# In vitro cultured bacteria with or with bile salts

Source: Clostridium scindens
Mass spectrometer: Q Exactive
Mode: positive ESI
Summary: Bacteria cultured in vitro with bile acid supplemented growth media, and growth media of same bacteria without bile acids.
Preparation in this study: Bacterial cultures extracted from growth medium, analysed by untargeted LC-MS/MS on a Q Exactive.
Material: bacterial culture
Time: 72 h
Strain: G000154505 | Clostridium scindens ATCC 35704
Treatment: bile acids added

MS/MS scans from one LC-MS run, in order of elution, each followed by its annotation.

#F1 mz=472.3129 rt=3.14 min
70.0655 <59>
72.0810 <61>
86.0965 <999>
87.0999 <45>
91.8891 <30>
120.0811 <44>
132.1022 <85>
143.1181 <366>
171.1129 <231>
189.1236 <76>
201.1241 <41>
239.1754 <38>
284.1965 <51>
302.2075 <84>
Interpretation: Main product ions: 143.1181 C7H15N2O+, 86.0965 C5H12N+. C22H42N5O6+; most likely C22H41N5O6 as [M+H]+. No structure assigned. Confidence 0.97.
Chance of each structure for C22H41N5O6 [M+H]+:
- CC(C)CC(NC(=O)CNC(=O)C(CC(C)C)NC(=O)C(CC(C)C)NC(=O)CN)C(=O)O (in silico), p=11%
- something else, p=89%

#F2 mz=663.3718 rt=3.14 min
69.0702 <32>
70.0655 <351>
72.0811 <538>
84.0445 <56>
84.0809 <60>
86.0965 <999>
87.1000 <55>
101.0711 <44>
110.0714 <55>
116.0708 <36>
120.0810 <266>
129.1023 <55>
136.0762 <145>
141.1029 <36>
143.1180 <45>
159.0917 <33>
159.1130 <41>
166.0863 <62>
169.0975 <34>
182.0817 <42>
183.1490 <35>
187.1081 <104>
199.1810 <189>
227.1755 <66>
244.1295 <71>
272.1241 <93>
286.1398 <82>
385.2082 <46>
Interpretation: C32H51N6O9+; most likely C32H50N6O9 as [M+H]+. No structure assigned. Confidence 0.96.

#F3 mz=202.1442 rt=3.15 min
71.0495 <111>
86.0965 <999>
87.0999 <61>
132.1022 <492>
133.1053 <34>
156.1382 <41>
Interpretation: Fragments: 156.1382 C9H18NO+, 132.1022 C6H14NO2+, 86.0965 C5H12N+, 71.0495 C4H7O+. C10H20NO3+; most likely C10H19NO3 as [M+H]+. No structure assigned. Likely class: Carboxylic acids and derivatives. Confidence 1.00.

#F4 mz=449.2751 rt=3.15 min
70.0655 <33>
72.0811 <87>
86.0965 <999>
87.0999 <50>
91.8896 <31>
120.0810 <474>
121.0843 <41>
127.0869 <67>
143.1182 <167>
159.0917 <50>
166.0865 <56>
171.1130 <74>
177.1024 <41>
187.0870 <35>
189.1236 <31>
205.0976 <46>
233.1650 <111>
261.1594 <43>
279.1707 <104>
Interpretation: Main product ions: 233.1650 C14H21N2O+, 143.1182 C7H15N2O+, 120.0810 C8H10N+, 86.0965 C5H12N+. C23H37N4O5+; most likely C23H36N4O5 as [M+H]+. No structure assigned. Likely class: Polypeptides. Confidence 0.97.

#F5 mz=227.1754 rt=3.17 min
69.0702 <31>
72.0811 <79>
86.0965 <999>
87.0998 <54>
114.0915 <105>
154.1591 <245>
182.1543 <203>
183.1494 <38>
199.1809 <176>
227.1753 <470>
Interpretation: The ion is C12H23N2O2+. Likely class: Carboxylic acids and derivatives. Confidence 1.00.

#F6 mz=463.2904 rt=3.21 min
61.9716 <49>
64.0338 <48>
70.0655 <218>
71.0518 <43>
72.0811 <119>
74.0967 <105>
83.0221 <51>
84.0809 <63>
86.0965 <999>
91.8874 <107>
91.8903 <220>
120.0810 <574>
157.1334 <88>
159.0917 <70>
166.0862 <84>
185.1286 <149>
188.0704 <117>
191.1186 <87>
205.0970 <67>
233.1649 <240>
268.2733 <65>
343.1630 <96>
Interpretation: Fragment formulas: 233.1649 C14H21N2O+, 185.1286 C9H17N2O2+, 120.0810 C8H10N+, 86.0965 C5H12N+, 72.0811 C4H10N+, 70.0655 C4H8N+. C24H39N4O5+; most likely C24H38N4O5 as [M+H]+. No structure assigned. Likely class: Polypeptides. Confidence 0.93.

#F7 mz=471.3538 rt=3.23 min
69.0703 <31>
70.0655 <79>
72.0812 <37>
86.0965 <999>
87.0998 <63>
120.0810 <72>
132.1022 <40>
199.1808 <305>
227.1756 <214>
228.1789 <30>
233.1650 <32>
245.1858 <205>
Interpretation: Fragments: 227.1756 C12H23N2O2+, 199.1808 C11H23N2O+, 86.0965 C5H12N+. The ion is C24H47N4O5+. Confidence 1.00.

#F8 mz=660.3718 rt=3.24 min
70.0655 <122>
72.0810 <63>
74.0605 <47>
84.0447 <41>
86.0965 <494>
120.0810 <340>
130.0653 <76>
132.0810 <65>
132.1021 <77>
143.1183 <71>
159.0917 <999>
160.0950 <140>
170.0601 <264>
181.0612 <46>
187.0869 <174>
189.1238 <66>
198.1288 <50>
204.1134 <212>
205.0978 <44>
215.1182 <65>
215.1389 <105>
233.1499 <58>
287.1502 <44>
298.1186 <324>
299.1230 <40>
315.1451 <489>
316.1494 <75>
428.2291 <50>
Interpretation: Assigned ions: 159.0917 C10H11N2+, 120.0810 C8H10N+, 86.0965 C5H12N+. C32H50N7O8+; most likely C32H49N7O8 as [M+H]+. No structure assigned. Confidence 0.94.
